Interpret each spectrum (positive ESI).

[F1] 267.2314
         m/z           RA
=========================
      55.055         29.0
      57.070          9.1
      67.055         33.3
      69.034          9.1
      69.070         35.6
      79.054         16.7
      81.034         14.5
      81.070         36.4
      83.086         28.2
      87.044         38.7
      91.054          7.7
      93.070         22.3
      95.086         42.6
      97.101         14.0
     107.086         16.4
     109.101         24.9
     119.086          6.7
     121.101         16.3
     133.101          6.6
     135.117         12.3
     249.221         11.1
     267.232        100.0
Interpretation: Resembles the [M+H-H2O]+ spectrum of FA 18:1 (m/z 265.2526); the precursor differs by +O -CH2. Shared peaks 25, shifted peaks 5. That gives C17H31O2+. Treat the relationship as a lead only. RT 11.6 min.
Fragment ions: 55.055 C4H7+; 57.070 C4H9+; 67.055 C5H7+; 69.034 C4H5O+; 69.070 C5H9+; 79.054 C6H7+; 81.034 C5H5O+; 81.070 C6H9+; 83.086 C6H11+; 87.044 C4H7O2+; 91.054 C7H7+; 93.070 C7H9+; 95.086 C7H11+; 97.101 C7H13+; 107.086 C8H11+; 109.101 C8H13+; 121.101 C9H13+; 135.117 C10H15+; 249.221 C17H29O+ (H2O lost); 267.232 C17H31O2+ (precursor)

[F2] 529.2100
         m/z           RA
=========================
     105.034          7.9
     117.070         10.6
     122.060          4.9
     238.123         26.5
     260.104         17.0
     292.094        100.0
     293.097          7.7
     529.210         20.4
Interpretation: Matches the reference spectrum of Asperphenamate. Formula C32H30N2O4, ion [M+Na]+, structure O=C(NC(COC(=O)C(Cc1ccccc1)NC(=O)c1ccccc1)Cc1ccccc1)c1ccccc1. RT 11.7 min.
Fragment ions: 105.034 C7H5O+ benzoyl; 117.070 C9H9+; 122.060 C7H8NO+ from *NC(=O)c1ccccc1; 238.123 C16H16NO+ from *CC(Cc1ccccc1)NC(=O)c1ccccc1; 260.104 C16H15NNaO+; 292.094 C16H15NNaO3+; 529.210 C32H30N2NaO4+ (precursor)

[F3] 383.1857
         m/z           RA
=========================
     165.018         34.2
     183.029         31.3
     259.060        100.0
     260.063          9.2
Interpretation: Ion formula probably C23H27O5+. (p = 0.76). RT 11.6 min.
Fragment ions: 165.018 C8H5O4+; 183.029 C8H7O5+; 259.060 C14H11O5+

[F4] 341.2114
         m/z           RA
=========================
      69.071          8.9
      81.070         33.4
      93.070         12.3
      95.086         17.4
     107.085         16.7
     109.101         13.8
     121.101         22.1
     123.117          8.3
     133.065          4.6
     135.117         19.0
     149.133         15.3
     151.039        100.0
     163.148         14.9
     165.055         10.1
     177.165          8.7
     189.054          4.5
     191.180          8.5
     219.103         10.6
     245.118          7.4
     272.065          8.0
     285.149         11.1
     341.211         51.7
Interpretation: Composition C22H29O3+; not identified further. (p = 1.00). RT 11.9 min.
Fragment ions: 69.071 C5H9+; 81.070 C6H9+; 93.070 C7H9+; 95.086 C7H11+; 107.085 C8H11+; 109.101 C8H13+; 121.101 C9H13+; 123.117 C9H15+; 133.065 C9H9O+; 135.117 C10H15+; 149.133 C11H17+; 151.039 C8H7O3+; 163.148 C12H19+; 165.055 C9H9O3+; 189.054 C11H9O3+; 191.180 C14H23+; 245.118 C15H17O3+ (C7H12 lost); 285.149 C18H21O3+ (C4H8 lost); 341.211 C22H29O3+ (precursor)

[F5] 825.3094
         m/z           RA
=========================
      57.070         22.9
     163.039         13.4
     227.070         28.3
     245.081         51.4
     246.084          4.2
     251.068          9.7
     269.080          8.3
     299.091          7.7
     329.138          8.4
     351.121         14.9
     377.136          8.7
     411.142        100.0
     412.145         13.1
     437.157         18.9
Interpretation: Unassigned. RT 11.4 min.

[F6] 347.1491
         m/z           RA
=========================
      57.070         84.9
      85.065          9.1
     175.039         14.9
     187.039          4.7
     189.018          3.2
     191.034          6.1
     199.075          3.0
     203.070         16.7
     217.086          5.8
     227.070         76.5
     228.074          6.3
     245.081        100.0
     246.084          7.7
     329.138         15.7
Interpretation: Composition C19H23O6+; not identified further. (p = 1.00). RT 11.5 min.
Fragment ions: 57.070 C4H9+; 85.065 C5H9O+; 175.039 C10H7O3+; 187.039 C11H7O3+; 191.034 C10H7O4+; 203.070 C12H11O3+; 217.086 C13H13O3+; 227.070 C14H11O3+; 245.081 C14H13O4+; 329.138 C19H21O5+ (H2O lost)

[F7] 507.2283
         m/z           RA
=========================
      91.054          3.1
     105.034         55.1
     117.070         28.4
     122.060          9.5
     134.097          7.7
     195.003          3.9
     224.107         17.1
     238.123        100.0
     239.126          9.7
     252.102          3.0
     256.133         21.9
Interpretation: Level 2: Asperphenamate | C32H30N2O4 | [M+H]+ | O=C(NC(COC(=O)C(Cc1ccccc1)NC(=O)c1ccccc1)Cc1ccccc1)c1ccccc1. RT 11.7 min.
Fragment ions: 105.034 C7H5O+ benzoyl; 117.070 C9H9+; 122.060 C7H8NO+ from *NC(=O)c1ccccc1; 134.097 C9H12N+; 224.107 C15H14NO+ from *C(Cc1ccccc1)NC(=O)c1ccccc1; 238.123 C16H16NO+ from *CC(Cc1ccccc1)NC(=O)c1ccccc1; 252.102 C16H14NO2+; 256.133 C16H18NO2+

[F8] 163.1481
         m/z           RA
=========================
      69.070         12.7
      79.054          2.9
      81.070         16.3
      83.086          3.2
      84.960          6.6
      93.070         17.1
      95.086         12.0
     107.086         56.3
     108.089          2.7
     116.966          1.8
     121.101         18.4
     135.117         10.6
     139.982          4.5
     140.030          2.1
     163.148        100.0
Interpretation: Composition C12H19+; not identified further. (p = 1.00). RT 11.8 min.
Fragment ions: 69.070 C5H9+ (C7H10 lost); 79.054 C6H7+ (C6H12 lost); 81.070 C6H9+ (C6H10 lost); 83.086 C6H11+ (C6H8 lost); 93.070 C7H9+ (C5H10 lost); 95.086 C7H11+ (C5H8 lost); 107.086 C8H11+ (C4H8 lost); 121.101 C9H13+ (C3H6 lost); 135.117 C10H15+ (C2H4 lost); 163.148 C12H19+ (precursor)

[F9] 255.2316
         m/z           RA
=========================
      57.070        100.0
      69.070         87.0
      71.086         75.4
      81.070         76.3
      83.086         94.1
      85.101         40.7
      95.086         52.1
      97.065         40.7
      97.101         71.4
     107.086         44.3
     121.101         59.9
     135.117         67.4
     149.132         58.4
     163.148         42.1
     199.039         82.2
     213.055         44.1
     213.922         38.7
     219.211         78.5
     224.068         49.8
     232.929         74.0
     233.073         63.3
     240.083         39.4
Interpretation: Composition C16H31O2+; not identified further. (p = 1.00). RT 11.8 min.
Fragment ions: 57.070 C4H9+; 69.070 C5H9+; 71.086 C5H11+; 81.070 C6H9+; 83.086 C6H11+; 85.101 C6H13+; 95.086 C7H11+; 97.065 C6H9O+; 97.101 C7H13+; 107.086 C8H11+; 121.101 C9H13+; 135.117 C10H15+; 219.211 C16H27+ (2 H2O lost)

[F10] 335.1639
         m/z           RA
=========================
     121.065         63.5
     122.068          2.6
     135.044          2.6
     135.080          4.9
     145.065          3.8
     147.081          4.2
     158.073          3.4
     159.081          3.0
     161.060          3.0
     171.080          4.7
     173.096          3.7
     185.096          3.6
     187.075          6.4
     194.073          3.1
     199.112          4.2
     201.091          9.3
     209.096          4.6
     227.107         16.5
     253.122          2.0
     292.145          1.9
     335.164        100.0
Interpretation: Composition C22H23O3+; not identified further. (p = 1.00). RT 11.7 min.
Fragment ions: 121.065 C8H9O+; 135.044 C8H7O2+; 135.080 C9H11O+; 145.065 C10H9O+; 147.081 C10H11O+; 159.081 C11H11O+; 161.060 C10H9O2+; 171.080 C12H11O+; 173.096 C12H13O+; 185.096 C13H13O+; 187.075 C12H11O2+; 199.112 C14H15O+; 201.091 C13H13O2+; 209.096 C15H13O+; 227.107 C15H15O2+; 335.164 C22H23O3+ (precursor)

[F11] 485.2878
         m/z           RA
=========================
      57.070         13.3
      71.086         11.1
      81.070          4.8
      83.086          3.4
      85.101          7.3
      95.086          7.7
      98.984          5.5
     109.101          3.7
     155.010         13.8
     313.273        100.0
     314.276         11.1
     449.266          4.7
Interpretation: [M+H]+ of C22H45O9P. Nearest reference: LPG 16:0; the fit is partial. Branching and the place of the chain on the backbone are not determined. RT 11.7 min.
Fragment ions: 109.101 C8H13+; 155.010 C3H8O5P+; 313.273 C19H37O3+; 449.266 C22H42O7P+ (2 H2O lost)

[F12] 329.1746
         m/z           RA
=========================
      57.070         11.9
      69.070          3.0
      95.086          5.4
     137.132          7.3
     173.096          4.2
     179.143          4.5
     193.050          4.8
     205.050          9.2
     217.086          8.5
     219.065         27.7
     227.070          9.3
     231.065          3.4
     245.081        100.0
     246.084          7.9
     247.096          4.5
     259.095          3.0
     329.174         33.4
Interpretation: Composition C20H25O4+; not identified further. Class: Coumarins and derivatives. (p = 1.00). RT 11.9 min.
Fragment ions: 57.070 C4H9+; 95.086 C7H11+; 137.132 C10H17+; 173.096 C12H13O+; 179.143 C12H19O+; 193.050 C10H9O4+; 205.050 C11H9O4+; 217.086 C13H13O3+; 219.065 C12H11O4+; 227.070 C14H11O3+; 245.081 C14H13O4+ (C6H12 lost); 247.096 C14H15O4+ (C6H10 lost); 329.174 C20H25O4+ (precursor)

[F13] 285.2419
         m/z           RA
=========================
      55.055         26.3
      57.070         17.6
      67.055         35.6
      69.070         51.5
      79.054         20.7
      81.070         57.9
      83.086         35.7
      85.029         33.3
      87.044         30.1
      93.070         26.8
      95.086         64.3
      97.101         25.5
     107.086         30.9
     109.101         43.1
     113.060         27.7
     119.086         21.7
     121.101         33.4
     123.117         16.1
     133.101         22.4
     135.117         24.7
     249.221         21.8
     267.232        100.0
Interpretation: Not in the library, but it fragments like FA 18:2;O offset by -12.0000 = -C. (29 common, 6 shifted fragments) Likely C17H32O3, observed as [M+H]+. The formula is firmer than the structure. RT 11.6 min.
Fragment ions: 55.055 C4H7+; 57.070 C4H9+; 67.055 C5H7+; 69.070 C5H9+; 79.054 C6H7+; 81.070 C6H9+; 83.086 C6H11+; 93.070 C7H9+; 95.086 C7H11+; 97.101 C7H13+; 107.086 C8H11+; 109.101 C8H13+; 119.086 C9H11+; 121.101 C9H13+; 123.117 C9H15+; 133.101 C10H13+; 135.117 C10H15+; 249.221 C17H29O+ (2 H2O lost); 267.232 C17H31O2+ (H2O lost)

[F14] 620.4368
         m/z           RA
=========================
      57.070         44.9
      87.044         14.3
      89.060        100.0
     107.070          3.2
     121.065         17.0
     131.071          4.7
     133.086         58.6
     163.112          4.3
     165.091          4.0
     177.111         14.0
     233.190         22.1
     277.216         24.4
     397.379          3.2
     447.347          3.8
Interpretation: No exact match. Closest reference: Nonoxynol-9, CCCCCCCCCc1ccc(OCCOCCOCCOCCOCCOCCOCCOCCOCCO)cc1 ([M+NH4]+ 634.4525), shifted by -14.0157 (-CH2). 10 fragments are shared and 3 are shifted. Formula C32H58O10, [M+NH4]+. Most simply one CH2 fewer (demethylated form or lower homolog), position undetermined. The formula is firmer than the structure. RT 11.8 min.
Fragment ions: 57.070 C4H9+; 87.044 C4H7O2+; 89.060 C4H9O2+; 107.070 C4H11O3+; 121.065 C8H9O+; 131.071 C6H11O3+; 133.086 C6H13O3+; 163.112 C11H15O+; 165.091 C10H13O2+; 177.111 C8H17O4+; 233.190 C16H25O+; 277.216 C18H29O2+

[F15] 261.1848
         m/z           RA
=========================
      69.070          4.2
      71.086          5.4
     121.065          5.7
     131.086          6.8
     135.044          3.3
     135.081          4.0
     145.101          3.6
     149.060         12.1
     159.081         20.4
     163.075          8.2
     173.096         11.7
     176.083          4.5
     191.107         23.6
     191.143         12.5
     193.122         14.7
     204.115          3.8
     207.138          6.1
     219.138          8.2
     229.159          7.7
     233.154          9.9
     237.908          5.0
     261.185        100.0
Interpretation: Ion formula probably C17H25O2+. (p = 0.83). RT 11.8 min.
Fragment ions: 69.070 C5H9+; 71.086 C5H11+; 121.065 C8H9O+; 131.086 C10H11+; 135.044 C8H7O2+; 135.081 C9H11O+; 145.101 C11H13+; 149.060 C9H9O2+; 159.081 C11H11O+; 163.075 C10H11O2+ (C7H14 lost); 173.096 C12H13O+ (C5H12O lost); 176.083 C11H12O2+•; 191.107 C12H15O2+ (C5H10 lost); 191.143 C13H19O+ (C4H6O lost); 193.122 C12H17O2+ (C5H8 lost); 204.115 C13H16O2+•; 207.138 C13H19O2+ (C4H6 lost); 219.138 C14H19O2+ (C3H6 lost); 229.159 C16H21O+ (CH4O lost); 233.154 C15H21O2+ (C2H4 lost); 261.185 C17H25O2+ (precursor)

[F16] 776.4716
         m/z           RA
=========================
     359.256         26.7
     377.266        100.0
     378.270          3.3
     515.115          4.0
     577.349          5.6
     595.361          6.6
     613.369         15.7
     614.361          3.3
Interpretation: Unassigned. RT 11.9 min.

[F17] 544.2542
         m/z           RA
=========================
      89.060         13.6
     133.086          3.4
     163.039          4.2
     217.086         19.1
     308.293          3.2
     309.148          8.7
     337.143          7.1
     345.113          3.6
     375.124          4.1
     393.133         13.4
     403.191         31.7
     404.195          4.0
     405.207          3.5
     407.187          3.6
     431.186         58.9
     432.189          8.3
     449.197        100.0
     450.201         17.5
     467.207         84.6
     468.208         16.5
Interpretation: Likely formula C29H34O9 ([M+NH4]+, ion C29H38NO9+). (p = 0.95). RT 11.6 min.
Fragment ions: 89.060 C4H9O2+; 163.039 C9H7O3+; 217.086 C13H13O3+; 309.148 C20H21O3+; 337.143 C21H21O4+; 403.191 C26H27O4+; 431.186 C27H27O5+; 449.197 C27H29O6+ (C2H9NO3 lost); 467.207 C27H31O7+ (C2H7NO2 lost)

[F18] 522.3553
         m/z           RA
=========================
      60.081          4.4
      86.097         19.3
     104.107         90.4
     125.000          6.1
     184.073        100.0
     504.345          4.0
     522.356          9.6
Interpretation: Fragments are those of a lysophosphatidylcholine. Mass fits LPC 18:1, C26H52NO7P, as [M+H]+. RT 11.5 min.
Fragment ions: 60.081 C3H10N+; 86.097 C5H12N+; 104.107 C5H14NO+; 125.000 C2H6O4P+; 184.073 C5H15NO4P+; 522.356 C26H53NO7P+ (precursor)

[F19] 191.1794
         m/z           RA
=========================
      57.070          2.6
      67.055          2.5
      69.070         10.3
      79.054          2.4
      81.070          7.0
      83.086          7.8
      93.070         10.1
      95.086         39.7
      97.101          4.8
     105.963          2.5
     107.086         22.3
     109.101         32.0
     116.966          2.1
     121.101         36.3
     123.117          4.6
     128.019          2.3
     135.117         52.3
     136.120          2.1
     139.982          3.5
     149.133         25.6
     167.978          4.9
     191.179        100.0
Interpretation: Composition C14H23+; not identified further. (p = 1.00). RT 11.8 min.
Fragment ions: 57.070 C4H9+; 67.055 C5H7+; 69.070 C5H9+; 79.054 C6H7+; 81.070 C6H9+; 83.086 C6H11+; 93.070 C7H9+ (C7H14 lost); 95.086 C7H11+ (C7H12 lost); 97.101 C7H13+ (C7H10 lost); 107.086 C8H11+ (C6H12 lost); 109.101 C8H13+ (C6H10 lost); 121.101 C9H13+ (C5H10 lost); 123.117 C9H15+ (C5H8 lost); 135.117 C10H15+ (C4H8 lost); 149.133 C11H17+ (C3H6 lost); 191.179 C14H23+ (precursor)

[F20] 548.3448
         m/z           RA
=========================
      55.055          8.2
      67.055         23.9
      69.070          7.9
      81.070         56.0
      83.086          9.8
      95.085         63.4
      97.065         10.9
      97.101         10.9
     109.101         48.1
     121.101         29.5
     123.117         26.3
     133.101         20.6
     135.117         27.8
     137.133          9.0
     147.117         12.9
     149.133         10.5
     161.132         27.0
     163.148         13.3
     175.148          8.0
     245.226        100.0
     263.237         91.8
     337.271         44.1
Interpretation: Likely formula C27H46O10 ([M+NH4]+, ion C27H50NO10+). Class: Fatty Acyls. (p = 0.91). RT 11.7 min.
Fragment ions: 55.055 C4H7+; 67.055 C5H7+; 69.070 C5H9+; 81.070 C6H9+; 83.086 C6H11+; 95.085 C7H11+; 97.065 C6H9O+; 97.101 C7H13+; 109.101 C8H13+; 121.101 C9H13+; 123.117 C9H15+; 133.101 C10H13+; 135.117 C10H15+; 137.133 C10H17+; 147.117 C11H15+; 149.133 C11H17+; 161.132 C12H17+; 163.148 C12H19+; 175.148 C13H19+; 245.226 C18H29+; 263.237 C18H31O+

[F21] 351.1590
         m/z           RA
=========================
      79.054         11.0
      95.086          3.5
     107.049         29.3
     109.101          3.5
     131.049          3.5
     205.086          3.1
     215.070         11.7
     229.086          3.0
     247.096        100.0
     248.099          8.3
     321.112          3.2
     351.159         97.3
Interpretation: Composition C22H23O4+; not identified further. (p = 1.00). RT 11.9 min.
Fragment ions: 79.054 C6H7+; 107.049 C7H7O+; 215.070 C13H11O3+; 247.096 C14H15O4+; 351.159 C22H23O4+ (precursor)

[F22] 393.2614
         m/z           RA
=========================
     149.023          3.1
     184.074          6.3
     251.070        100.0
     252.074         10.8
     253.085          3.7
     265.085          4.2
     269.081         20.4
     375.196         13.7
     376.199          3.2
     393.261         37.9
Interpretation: Unassigned. RT 11.9 min.

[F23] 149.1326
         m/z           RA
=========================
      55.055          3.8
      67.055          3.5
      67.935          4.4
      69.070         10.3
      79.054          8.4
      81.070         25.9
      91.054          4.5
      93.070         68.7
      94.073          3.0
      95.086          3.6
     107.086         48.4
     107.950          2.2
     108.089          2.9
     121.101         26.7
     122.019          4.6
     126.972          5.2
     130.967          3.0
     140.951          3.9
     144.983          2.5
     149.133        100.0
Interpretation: Composition C11H17+; not identified further. (p = 1.00). RT 11.8 min.
Fragment ions: 55.055 C4H7+ (C7H10 lost); 67.055 C5H7+ (C6H10 lost); 69.070 C5H9+ (C6H8 lost); 79.054 C6H7+ (C5H10 lost); 81.070 C6H9+ (C5H8 lost); 91.054 C7H7+ (C4H10 lost); 93.070 C7H9+ (C4H8 lost); 95.086 C7H11+ (C4H6 lost); 107.086 C8H11+ (C3H6 lost); 121.101 C9H13+ (C2H4 lost); 149.133 C11H17+ (precursor)

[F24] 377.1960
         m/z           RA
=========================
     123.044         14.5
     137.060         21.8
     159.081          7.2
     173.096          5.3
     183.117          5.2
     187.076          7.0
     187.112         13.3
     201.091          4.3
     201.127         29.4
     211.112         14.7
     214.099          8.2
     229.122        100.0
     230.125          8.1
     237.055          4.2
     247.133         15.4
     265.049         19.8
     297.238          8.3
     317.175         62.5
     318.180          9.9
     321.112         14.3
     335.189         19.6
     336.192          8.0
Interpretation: Ion formula probably C21H29O6+. (p = 0.61). RT 11.6 min.
Fragment ions: 123.044 C7H7O2+; 137.060 C8H9O2+; 159.081 C11H11O+; 173.096 C12H13O+; 183.117 C14H15+; 187.076 C12H11O2+; 187.112 C13H15O+; 201.091 C13H13O2+; 201.127 C14H17O+; 211.112 C15H15O+; 229.122 C15H17O2+; 247.133 C15H19O3+; 317.175 C19H25O4+ (C2H4O2 lost)

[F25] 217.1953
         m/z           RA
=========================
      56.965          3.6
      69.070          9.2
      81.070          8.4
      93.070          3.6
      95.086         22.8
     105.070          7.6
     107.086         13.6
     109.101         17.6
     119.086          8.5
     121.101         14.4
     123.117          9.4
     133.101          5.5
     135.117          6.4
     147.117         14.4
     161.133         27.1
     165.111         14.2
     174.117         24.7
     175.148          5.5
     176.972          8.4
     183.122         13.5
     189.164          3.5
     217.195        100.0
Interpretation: Composition C16H25+; not identified further. (p = 1.00). RT 11.8 min.
Fragment ions: 69.070 C5H9+; 81.070 C6H9+; 93.070 C7H9+; 95.086 C7H11+; 105.070 C8H9+; 107.086 C8H11+; 109.101 C8H13+; 119.086 C9H11+ (C7H14 lost); 121.101 C9H13+ (C7H12 lost); 123.117 C9H15+ (C7H10 lost); 133.101 C10H13+ (C6H12 lost); 135.117 C10H15+ (C6H10 lost); 147.117 C11H15+ (C5H10 lost); 161.133 C12H17+ (C4H8 lost); 175.148 C13H19+ (C3H6 lost); 189.164 C14H21+ (C2H4 lost); 217.195 C16H25+ (precursor)

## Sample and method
Instrument: Q-Exactive plus
Study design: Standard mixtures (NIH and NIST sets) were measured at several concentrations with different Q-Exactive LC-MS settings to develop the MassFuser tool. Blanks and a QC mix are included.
Run details: dose: concentration level 1; method: MS1 resolution 35K, TOP4; run type: standard; material: NIH standard mixture
Data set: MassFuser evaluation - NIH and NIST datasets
